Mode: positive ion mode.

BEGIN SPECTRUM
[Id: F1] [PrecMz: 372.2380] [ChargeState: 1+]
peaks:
127.0755   100 = C7H11O2+ / 99.0809   59 = C6H11O+ / 113.0600   55 = C6H9O2+ / 355.2110   36 / 109.0651   30 = C7H9O+ / 109.1015   27 = C8H13+ / 123.0807   27 / 111.0808   27 = C7H11O+ / 305.1745   26 / 337.2008   23 /
107.0859   22 = C8H11+ / 121.1014   21 / 97.0653   21 = C6H9O+ / 95.0860   21 = C7H11+ / 81.0705   21 = C6H9+ / 125.0962   19 / 167.1067   17 = C10H15O2+ / 169.0860   16 = C9H13O3+ / 259.1693   16 = C17H23O2+ loss of C2H11NO4 / 153.0910   15 = C9H13O2+ /
277.1796   15 / 149.0961   14 = C10H13O+ / 99.0445   14 = C5H7O2+ / 123.1170   13 / 319.2271   13 / 137.0961   13 / 185.1174   13 = C10H17O3+ loss of C9H17NO3 / 287.1639   13 / 101.0601   12 = C5H9O2+ / 93.0703   12 = C7H9+ /
85.0654   12 = C5H9O+ / 323.1856   11 = C18H27O5+ loss of CH7NO / 119.0858   10 = C9H11+ / 151.1118   10 = C10H15O+ / 135.1169   10 / 137.1325   10 = C10H17+
END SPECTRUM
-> Likely formula C19H30O6 ([M+NH4]+, ion C19H34NO6+). Elutes at 536 s.

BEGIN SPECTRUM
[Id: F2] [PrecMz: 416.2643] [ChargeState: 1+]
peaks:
123.0807   100 / 97.0653   69 = C6H9O+ / 109.1015   63 = C8H13+ / 113.0600   61 = C6H9O2+ / 95.0860   54 = C7H11+ / 99.0445   53 = C5H7O2+ / 121.1014   52 / 107.0859   50 = C8H11+ / 109.0652   49 = C7H9O+ / 137.0962   49 /
111.0808   44 = C7H11O+ / 139.0754   39 = C8H11O2+ / 125.0963   34 / 119.0857   30 = C9H11+ / 169.0862   29 = C9H13O3+ / 123.1170   28 / 133.1013   27 / 93.0704   26 = C7H9+ / 81.0705   25 = C6H9+ / 153.0910   25 = C9H13O2+ /
85.0654   25 = C5H9O+ / 111.0444   25 = C6H7O2+ / 135.1169   24 / 135.0805   23 / 179.1067   23 = C11H15O2+ / 101.0601   23 = C5H9O2+ / 141.0910   22 = C8H13O2+ / 127.0755   22 = C7H11O2+ / 115.0756   21 = C6H11O2+ / 147.1169   20 = C11H15+ /
163.1119   19 = C11H15O+ / 125.0599   19 = C7H9O2+ / 177.1275   19 = C12H17O+ / 151.1118   19 = C10H15O+ / 159.1168   18 = C12H15+ / 99.0808   18 = C6H11O+
END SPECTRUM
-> Likely formula C21H34O7 ([M+NH4]+, ion C21H38NO7+). Elutes at 536 s.

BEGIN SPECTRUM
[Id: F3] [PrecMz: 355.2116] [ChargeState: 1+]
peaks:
109.1016   100 = C8H13+ / 123.0807   97 / 95.0861   95 = C7H11+ / 121.1015   91 / 107.0859   81 = C8H11+ / 109.0652   81 = C7H9O+ / 127.0756   78 = C7H11O2+ / 97.0653   71 = C6H9O+ / 81.0705   67 = C6H9+ / 113.0600   61 = C6H9O2+ /
111.0808   58 = C7H11O+ / 137.0962   55 / 99.0809   54 = C6H11O+ / 135.0806   52 / 119.0858   50 = C9H11+ / 93.0704   47 = C7H9+ / 133.1013   46 / 125.0963   46 / 123.1171   45 / 135.1170   41 /
99.0445   39 = C5H7O2+ / 139.0755   38 = C8H11O2+ / 149.0962   36 = C10H13O+ / 319.2271   35 / 153.0910   34 = C9H13O2+ / 147.1170   33 = C11H15+ / 149.1325   32 = C11H17+ / 83.0861   32 = C6H11+ / 111.0444   30 = C6H7O2+ / 169.0864   30 = C9H13O3+ loss of C10H18O3 /
151.1118   30 = C10H15O+ / 159.1168   29 = C12H15+ loss of C7H16O6 / 85.0654   28 = C5H9O+ / 259.1695   28 = C17H23O2+ loss of C2H8O4 / 163.1117   26 = C11H15O+ loss of C8H16O5 / 161.1326   26 = C12H17+ loss of C7H14O6
END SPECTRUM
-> The ion is C19H31O6+. Possibly an in-source product of F1. Elutes at 536 s.

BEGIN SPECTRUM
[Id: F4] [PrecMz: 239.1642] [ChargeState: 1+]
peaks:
151.0754   100 = C9H11O2+ loss of C5H12O / 179.1068   76 = C11H15O2+ loss of C3H8O / 113.0600   52 / 137.0962   52 / 161.0962   45 = C11H13O+ loss of C3H10O2 / 161.1325   45 = C12H17+ loss of C2H6O3 / 109.0652   42 = C7H9O+ loss of C7H14O2 / 133.1013   40 / 121.1014   38 / 109.1015   37 = C8H13+ loss of C6H10O3 /
119.0858   35 = C9H11+ loss of C5H12O3 / 123.0807   35 / 137.0598   32 / 207.1380   32 / 179.1429   31 = C12H19O+ loss of C2H4O2 / 107.0859   28 = C8H11+ loss of C6H12O3 / 189.0910   27 / 95.0860   26 = C7H11+ loss of C7H12O3 / 105.0703   21 = C8H9+ loss of C6H14O3 / 221.1537   21 = C14H21O2+ loss of H2O /
135.1170   20 / 239.1636   20 = precursor / 81.0705   18 = C6H9+ loss of C8H14O3 / 165.0911   18 = C10H13O2+ loss of C4H10O / 207.1020   17 / 163.1118   17 = C11H15O+ loss of C3H8O2 / 147.1169   17 = C11H15+ loss of C3H8O3 / 151.1116   17 = C10H15O+ loss of C4H8O2 / 175.1482   15 = C13H19+ loss of CH2O2 + H2O / 123.1171   15 /
189.1274   15 / 93.0704   14 = C7H9+ loss of C7H14O3 / 123.0444   12 / 83.0862   12 = C6H11+ loss of C8H12O3 / 139.0754   12 = C8H11O2+ loss of C6H12O / 197.1173   11 = C11H17O3+ loss of C3H6
END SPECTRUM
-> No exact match. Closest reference: Walleminone, C=C1CC(O)C(O)C(C)C(=O)CC2C1CC2(C)C ([M+H]+ 253.1798), shifted by -14.0157 (-CH2). That gives C14H22O3 ([M+H]+). Treat the relationship as a lead only. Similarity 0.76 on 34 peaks. Elutes at 537 s.

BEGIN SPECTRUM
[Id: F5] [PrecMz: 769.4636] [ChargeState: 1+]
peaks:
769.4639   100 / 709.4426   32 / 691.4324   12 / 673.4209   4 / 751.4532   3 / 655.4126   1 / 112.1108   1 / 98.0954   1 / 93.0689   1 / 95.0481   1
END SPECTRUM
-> Unassigned. Elutes at 540 s.

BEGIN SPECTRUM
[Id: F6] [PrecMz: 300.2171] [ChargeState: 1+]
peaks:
107.0859   100 = C8H11+ loss of C8H19NO4 / 99.0445   74 = C5H7O2+ / 125.0963   45 / 97.0653   44 = C6H9O+ / 95.0860   27 = C7H11+ / 101.0601   26 = C5H9O2+ loss of C11H21NO2 / 237.1849   26 = C15H25O2+ loss of CH5NO2 / 109.1015   24 = C8H13+ loss of C8H17NO4 / 123.0807   21 / 85.0654   21 = C5H9O+ /
283.1901   20 / 109.0652   19 = C7H9O+ loss of C9H21NO3 / 111.0444   18 = C6H7O2+ loss of C10H23NO2 / 81.0705   15 = C6H9+ / 111.0808   14 = C7H11O+ loss of C9H19NO3 / 219.1743   13 = C15H23O+ loss of CH7NO3 / 123.1170   12 / 265.1797   12 = C16H25O3+ loss of H2O + NH3 / 147.1169   11 = C11H15+ loss of C5H15NO4 / 157.0860   11 = C8H13O3+ loss of C8H17NO /
79.0548   11 = C6H7+ / 121.1014   10 / 83.0861   10 = C6H11+ / 113.0600   10 = C6H9O2+ loss of C10H21NO2 / 247.1693   9 = C16H23O2+ loss of 2 H2O + NH3 / 105.0702   9 = C8H9+ loss of C8H21NO4 / 115.0756   9 = C6H11O2+ loss of C10H19NO2 / 129.0911   9 = C7H13O2+ loss of C9H17NO2 / 111.1171   8 = C8H15+ loss of C8H15NO4 / 119.0857   8 = C9H11+ loss of C7H19NO4 /
83.0497   8 = C5H7O+ / 133.1012   7 / 141.0910   7 = C8H13O2+ loss of C8H17NO2 / 93.0704   6 = C7H9+ / 97.1016   6 = C7H13+ / 167.1068   6 = C10H15O2+ loss of C6H15NO2
END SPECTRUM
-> The ion is C16H30NO4+. Elutes at 540 s.

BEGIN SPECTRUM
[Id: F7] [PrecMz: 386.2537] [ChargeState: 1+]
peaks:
123.0807   100 / 107.0859   91 = C8H11+ / 99.0445   86 = C5H7O2+ / 95.0860   83 = C7H11+ / 125.0963   82 / 97.0653   73 = C6H9O+ / 109.1015   62 = C8H13+ / 121.1014   57 / 139.0754   56 = C8H11O2+ / 109.0651   53 = C7H9O+ /
113.0600   51 = C6H9O2+ / 137.0962   49 / 111.0808   43 = C7H11O+ / 141.0910   42 = C8H13O2+ / 351.2157   36 / 127.0755   34 = C7H11O2+ / 81.0705   34 = C6H9+ / 123.1170   33 / 119.0858   31 = C9H11+ / 273.1844   30 /
369.2284   30 = C20H33O6+ loss of NH3 / 319.1898   29 / 101.0601   29 = C5H9O2+ / 85.0654   29 = C5H9O+ / 183.1018   28 = C10H15O3+ / 291.1949   27 / 93.0704   27 = C7H9+ / 99.0809   27 = C6H11O+ / 147.1169   26 = C11H15+ / 179.1068   26 = C11H15O2+ /
111.0444   25 = C6H7O2+ / 135.1169   24 / 133.1013   24 / 115.0757   23 = C6H11O2+ / 149.0962   21 = C10H13O+ / 163.1117   21 = C11H15O+
END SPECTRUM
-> The ion is C20H36NO6+. Elutes at 545 s.

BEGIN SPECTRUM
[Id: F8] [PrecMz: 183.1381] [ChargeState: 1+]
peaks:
95.0860   100 = C7H11+ loss of C4H8O2 / 137.1325   97 = C10H17+ loss of CH2O2 / 81.0705   75 = C6H9+ loss of C5H10O2 / 107.0859   40 = C8H11+ loss of C3H8O2 / 85.0290   23 = C4H5O2+ loss of C7H14 / 125.0962   18 / 123.1170   16 / 97.1016   16 = C7H13+ loss of C4H6O2 / 123.0807   14 / 183.1380   12 = precursor /
109.1015   11 = C8H13+ loss of C3H6O2 / 147.1168   10 = C11H15+ loss of 2 H2O / 109.0651   9 = C7H9O+ loss of C4H10O / 165.1274   8 = C11H17O+ loss of H2O / 79.0549   7 = C6H7+ loss of C5H12O2 / 105.0703   7 = C8H9+ loss of C3H10O2 / 121.1013   7 / 83.0861   6 = C6H11+ loss of C5H8O2 / 85.0653   6 = C5H9O+ loss of C6H10O / 119.0858   6 = C9H11+ loss of C2H8O2 /
113.0600   4 = C6H9O2+ loss of C5H10 / 93.0704   4 = C7H9+ loss of C4H10O2 / 91.0548   3 / 83.0497   2 / 141.1275   2
END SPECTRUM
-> The ion is C11H19O2+. Elutes at 547 s.

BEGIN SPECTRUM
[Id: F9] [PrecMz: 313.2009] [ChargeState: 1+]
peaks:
263.1641   100 = C16H23O3+ loss of CH6O2 / 217.1587   90 = C15H21O+ loss of C2H8O4 / 175.1481   83 = C13H19+ loss of C4H10O5 / 235.1692   74 = C15H23O2+ loss of C2H6O3 / 109.1015   70 = C8H13+ / 245.1535   62 = C16H21O2+ loss of CH8O3 / 249.1849   52 = C16H25O2+ loss of CH2O2 + H2O / 159.1169   50 = C12H15+ loss of C5H14O5 / 95.0860   48 = C7H11+ / 137.0961   48 /
119.0857   48 = C9H11+ loss of C8H18O5 / 107.0859   46 = C8H11+ / 121.1014   43 / 123.0807   42 / 177.1274   41 = C12H17O+ loss of C5H12O4 / 135.1169   37 / 111.0807   34 = C7H11O+ / 199.1482   33 = C15H19+ loss of C2H10O5 / 133.1013   32 / 81.0705   29 = C6H9+ /
123.1170   28 / 145.1012   25 = C11H13+ loss of C6H16O5 / 93.0704   25 = C7H9+ / 109.0651   25 = C7H9O+ / 147.1168   25 = C11H15+ loss of C6H14O5 / 175.1121   24 / 97.0652   24 = C6H9O+ / 105.0702   23 = C8H9+ / 281.1745   23 / 161.1325   23 = C12H17+ loss of C5H12O5 /
125.0963   23 / 139.0754   23 = C8H11O2+ loss of C9H18O3 / 189.1637   22 = C14H21+ loss of C3H8O5 / 111.0444   22 = C6H7O2+ / 113.0600   21 = C6H9O2+ / 149.1325   21 = C11H17+ loss of C6H12O5
END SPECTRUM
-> The ion is C17H29O5+. Elutes at 548 s.

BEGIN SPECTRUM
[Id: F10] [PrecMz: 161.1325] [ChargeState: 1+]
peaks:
161.1326   100 = precursor / 119.0858   78 = C9H11+ loss of C3H6 / 133.1013   36 / 105.0703   35 = C8H9+ loss of C4H8 / 91.0548   6 = C7H7+ loss of C5H10 / 81.0705   4 = C6H9+ loss of C6H8 / 107.0860   4 = C8H11+ loss of C4H6 / 93.0704   3 / 159.1169   3 / 143.0856   2 /
131.0858   2 / 117.0703   2 / 79.0548   2
END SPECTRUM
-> The ion is C12H17+. Elutes at 549 s.

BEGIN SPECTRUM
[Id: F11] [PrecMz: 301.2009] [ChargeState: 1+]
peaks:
109.1015   100 = C8H13+ loss of C8H16O5 / 223.1692   99 = C14H23O2+ loss of C2H6O3 / 205.1587   90 = C14H21O+ loss of C2H8O4 / 195.1744   87 = C13H23O+ loss of C3H6O4 / 177.1638   84 = C13H21+ loss of C3H8O5 / 137.1325   83 = C10H17+ loss of C6H12O5 / 95.0860   61 = C7H11+ / 107.0859   57 = C8H11+ loss of C8H18O5 / 121.1014   44 / 155.1431   40 = C10H19O+ loss of C6H10O4 /
269.1747   39 = C15H25O4+ loss of CH4O / 111.0444   38 = C6H7O2+ loss of C10H22O3 / 251.1641   38 = C15H23O3+ loss of CH6O2 / 163.1481   35 = C12H19+ loss of C4H10O5 / 233.1536   33 = C15H21O2+ loss of CH8O3 / 97.1016   33 = C7H13+ / 81.0705   31 = C6H9+ / 241.1797   30 = C14H25O3+ loss of C2H4O2 / 213.1848   30 = C13H25O2+ loss of C3H4O3 / 123.1170   29 /
181.1586   26 = C12H21O+ loss of C4H8O4 / 125.0963   24 / 115.0756   24 = C6H11O2+ loss of C10H18O3 / 97.0653   23 = C6H9O+ / 83.0861   23 = C6H11+ / 135.1169   22 / 187.1482   22 = C14H19+ loss of C2H10O5 / 237.1849   22 = C15H25O2+ loss of CH2O2 + H2O / 147.1169   21 = C11H15+ loss of C5H14O5 / 149.1325   21 = C11H17+ loss of C5H12O5 /
110.1049   19 / 123.0807   19 / 111.0807   18 = C7H11O+ loss of C9H18O4 / 99.0809   18 = C6H11O+ / 113.0600   18 = C6H9O2+ loss of C10H20O3 / 93.0704   17 = C7H9+
END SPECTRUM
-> Likely formula C16H28O5 ([M+H]+, ion C16H29O5+). Elutes at 551 s.

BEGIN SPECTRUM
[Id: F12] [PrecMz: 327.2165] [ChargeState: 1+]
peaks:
121.1014   100 / 95.0860   82 = C7H11+ / 109.1015   68 = C8H13+ / 107.0859   66 = C8H11+ / 123.0807   65 / 115.0756   61 = C6H11O2+ / 123.1170   57 / 97.0653   48 = C6H9O+ / 149.0962   48 = C10H13O+ loss of C8H18O4 / 81.0705   46 = C6H9+ /
259.1693   44 = C17H23O2+ loss of CH8O3 / 135.1169   41 / 137.0962   39 / 83.0861   37 = C6H11+ / 277.1792   36 / 93.0704   36 = C7H9+ / 113.0600   34 = C6H9O2+ / 133.1013   34 / 109.0651   33 = C7H9O+ / 231.1743   33 = C16H23O+ loss of C2H8O4 /
111.0808   33 = C7H11O+ / 119.0857   32 = C9H11+ / 125.0963   31 / 173.1325   30 = C13H17+ loss of C5H14O5 / 85.0654   30 = C5H9O+ / 99.0809   28 = C6H11O+ / 147.1169   28 = C11H15+ loss of C7H16O5 / 249.1845   27 / 213.1638   26 = C16H21+ loss of C2H10O5 / 111.0444   26 = C6H7O2+ /
99.0445   24 = C5H7O2+ / 263.2002   21 / 127.0755   21 = C7H11O2+ / 161.1324   21 = C12H17+ loss of C6H14O5 / 291.2310   21 / 101.0601   21 = C5H9O2+
END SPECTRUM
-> The ion is C18H31O5+. Another ion of the same compound would help confirm this. Elutes at 551 s.

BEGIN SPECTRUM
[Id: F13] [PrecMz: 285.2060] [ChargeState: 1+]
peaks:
221.1898   100 = C15H25O+ loss of CH2O2 + H2O / 249.1848   94 = C16H25O2+ loss of 2 H2O / 109.1015   82 = C8H13+ loss of C8H16O4 / 95.0860   79 = C7H11+ loss of C9H18O4 / 203.1794   65 = C15H23+ loss of CH6O4 / 135.1168   58 / 123.0806   55 / 107.0858   45 = C8H11+ loss of C8H18O4 / 97.1016   44 = C7H13+ loss of C9H16O4 / 267.1953   44 /
133.1012   41 / 111.1171   40 = C8H15+ loss of C8H14O4 / 81.0704   40 = C6H9+ / 137.0961   38 / 147.1167   36 = C11H15+ loss of C5H14O4 / 97.0652   35 = C6H9O+ loss of C10H20O3 / 121.1013   35 / 119.0857   34 = C9H11+ loss of C7H18O4 / 155.1066   32 = C9H15O2+ loss of C7H14O2 / 175.1481   32 = C13H19+ loss of C3H10O4 /
151.1117   32 = C10H15O+ loss of C6H14O3 / 231.1743   31 = C16H23O+ loss of 3 H2O / 161.1324   30 / 83.0861   30 = C6H11+ / 123.1169   30 / 141.0909   29 = C8H13O2+ loss of C8H16O2 / 93.0703   25 = C7H9+ loss of C9H20O4 / 285.2059   24 = precursor / 221.1555   23 / 149.1325   22 = C11H17+ loss of C5H12O4 /
125.0962   22 / 213.1637   22 = C16H21+ loss of H8O4 / 163.1480   21 = C12H19+ loss of C4H10O4 / 189.1637   21 = C14H21+ loss of C2H8O4 / 111.0807   20 = C7H11O+ loss of C9H18O3 / 165.1274   19 = C11H17O+ loss of C5H12O3
END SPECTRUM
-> The ion is C16H29O4+. Elutes at 552 s.

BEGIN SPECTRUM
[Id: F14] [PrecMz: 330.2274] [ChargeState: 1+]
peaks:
109.1015   100 = C8H13+ / 263.1640   92 / 235.1691   90 = C15H23O2+ loss of C2H9NO3 / 281.1744   81 / 217.1587   62 = C15H21O+ loss of C2H11NO4 / 107.0858   54 = C8H11+ / 95.0860   52 = C7H11+ / 245.1535   48 = C16H21O2+ loss of CH11NO3 / 137.0961   43 / 149.1325   41 = C11H17+ loss of C6H15NO5 /
121.1014   37 / 189.1637   35 = C14H21+ loss of C3H11NO5 / 125.0962   34 / 123.1170   32 / 175.1481   31 = C13H19+ loss of C4H13NO5 / 111.0807   31 = C7H11O+ / 123.0806   29 / 135.1169   28 / 253.1797   27 = C15H25O3+ loss of C2H7NO2 / 113.0600   27 = C6H9O2+ /
159.1167   27 = C12H15+ loss of C5H17NO5 / 119.0857   25 = C9H11+ / 81.0704   23 = C6H9+ / 313.2004   22 / 177.1274   22 = C12H17O+ loss of C5H15NO4 / 133.1012   21 / 93.0704   21 = C7H9+ / 83.0861   20 = C6H11+ / 97.0652   19 = C6H9O+ / 193.1587   19 = C13H21O+ loss of C4H11NO4 /
135.0805   18 / 139.0753   18 = C8H11O2+ loss of C9H21NO3 / 109.0651   17 = C7H9O+ / 127.0754   16 = C7H11O2+ / 227.1429   16 = C16H19O+ loss of CH13NO4 / 147.1168   16 = C11H15+ loss of C6H17NO5
END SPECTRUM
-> Likely formula C17H28O5 ([M+NH4]+, ion C17H32NO5+). Elutes at 553 s.

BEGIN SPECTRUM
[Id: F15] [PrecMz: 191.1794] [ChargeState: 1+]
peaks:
135.1169   100 / 191.1794   92 = precursor / 121.1014   76 / 107.0859   42 = C8H11+ loss of C6H12 / 109.1015   31 = C8H13+ loss of C6H10 / 95.0860   28 = C7H11+ loss of C7H12 / 83.0861   27 = C6H11+ loss of C8H12 / 149.1325   21 = C11H17+ loss of C3H6 / 93.0704   16 = C7H9+ loss of C7H14 / 97.1016   9 = C7H13+ loss of C7H10 /
81.0705   8 = C6H9+ loss of C8H14 / 123.1170   7 / 133.1012   5 / 121.0652   5 / 105.0703   5 = C8H9+ loss of C6H14 / 145.1012   5 / 119.0858   4 = C9H11+ loss of C5H12 / 173.1326   4 / 91.0547   4 / 79.0548   4 /
131.0856   3 / 149.0964   3 / 135.0811   3 / 163.1116   2 / 163.1483   2 / 173.0960   2
END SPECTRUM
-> The ion is C14H23+. Elutes at 553 s.

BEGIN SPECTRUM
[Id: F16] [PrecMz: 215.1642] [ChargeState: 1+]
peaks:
137.1325   100 = C10H17+ loss of C2H6O3 / 147.1167   84 = C11H15+ loss of CH8O3 / 81.0704   55 = C6H9+ loss of C6H14O3 / 95.0860   54 = C7H11+ loss of C5H12O3 / 107.0858   37 = C8H11+ loss of C4H12O3 / 97.1016   29 = C7H13+ loss of C5H10O3 / 201.1484   29 = C11H21O3+ loss of CH2 / 105.0702   20 = C8H9+ loss of C4H14O3 / 165.1274   18 = C11H17O+ loss of CH6O2 / 125.0962   12 /
123.1169   12 / 183.1379   11 = C11H19O2+ loss of CH4O / 155.1430   9 = C10H19O+ loss of C2H4O2 / 83.0861   8 = C6H11+ loss of C6H12O3 / 119.0857   8 = C9H11+ loss of C3H12O3 / 121.1013   7 / 79.0548   6 = C6H7+ loss of C6H16O3 / 109.1014   6 = C8H13+ loss of C4H10O3 / 91.0547   5 = C7H7+ loss of C5H16O3 / 85.0653   5 = C5H9O+ loss of C7H14O2 /
123.0807   3 / 93.0704   3 / 99.0808   2 / 109.0650   2
END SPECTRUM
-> Likely formula C12H22O3 ([M+H]+, ion C12H23O3+). Elutes at 555 s.

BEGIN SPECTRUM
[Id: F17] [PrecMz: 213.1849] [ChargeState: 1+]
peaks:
95.0860   100 = C7H11+ loss of C6H14O2 / 121.1013   78 / 177.1637   72 = C13H21+ loss of 2 H2O / 135.1169   69 / 107.0858   60 = C8H11+ loss of C5H14O2 / 137.1324   56 = C10H17+ loss of C3H8O2 / 81.0705   51 = C6H9+ loss of C7H16O2 / 109.1014   42 = C8H13+ loss of C5H12O2 / 93.0704   26 = C7H9+ loss of C6H16O2 / 83.0861   16 = C6H11+ loss of C7H14O2 /
97.1016   14 = C7H13+ loss of C6H12O2 / 85.0653   10 = C5H9O+ loss of C8H16O / 149.1324   10 = C11H17+ loss of C2H8O2 / 213.1848   10 = precursor / 125.0962   8 / 79.0548   7 = C6H7+ loss of C7H18O2 / 99.0808   7 = C6H11O+ loss of C7H14O / 113.0963   6 = C7H13O+ loss of C6H12O / 139.1116   6 = C9H15O+ loss of C4H10O / 151.1480   5 = C11H19+ loss of C2H6O2 /
123.1170   5 / 153.1273   4 = C10H17O+ loss of C3H8O / 111.0807   4 / 111.1171   4 / 195.1743   3 / 91.0546   3 / 127.1118   2 / 105.0702   2
END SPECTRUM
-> Likely formula C13H24O2 ([M+H]+, ion C13H25O2+). Elutes at 555 s.

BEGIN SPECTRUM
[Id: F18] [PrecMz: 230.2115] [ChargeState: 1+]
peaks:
177.1637   100 = C13H21+ loss of 2 H2O + NH3 / 213.1848   94 = C13H25O2+ loss of NH3 / 95.0860   52 = C7H11+ loss of C6H17NO2 / 137.1325   49 = C10H17+ loss of C3H11NO2 / 121.1013   44 / 135.1169   40 / 107.0858   29 = C8H11+ loss of C5H17NO2 / 81.0704   26 = C6H9+ loss of C7H19NO2 / 109.1015   25 = C8H13+ loss of C5H15NO2 / 97.1016   15 = C7H13+ loss of C6H15NO2 /
93.0703   10 = C7H9+ loss of C6H19NO2 / 85.0653   8 = C5H9O+ loss of C8H19NO / 151.1481   7 = C11H19+ loss of C2H9NO2 / 83.0861   7 = C6H11+ loss of C7H17NO2 / 111.1171   7 = C8H15+ loss of C5H13NO2 / 99.0808   7 = C6H11O+ loss of C7H17NO / 149.1324   7 = C11H17+ loss of C2H11NO2 / 195.1743   6 = C13H23O+ loss of H2O + NH3 / 113.0964   6 = C7H13O+ loss of C6H15NO / 125.0962   5 /
153.1273   5 = C10H17O+ loss of C3H11NO / 155.1430   5 = C10H19O+ loss of C3H9NO / 139.1117   4 / 123.1170   4 / 79.0548   2 / 127.1119   2 / 111.0808   2
END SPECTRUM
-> The ion is C13H28NO2+. Elutes at 556 s.

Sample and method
Source given for the study: environmental samples
Instrument: Q Exactive
Study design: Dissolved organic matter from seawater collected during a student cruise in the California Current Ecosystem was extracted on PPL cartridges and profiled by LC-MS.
Run details: setting: California Current Ecosystem, open ocean; extract: solid-phase extraction, PPL cartridge; material: seawater dissolved organic matter
Project: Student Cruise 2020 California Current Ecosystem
Tags: DOM, Ocean, CCE
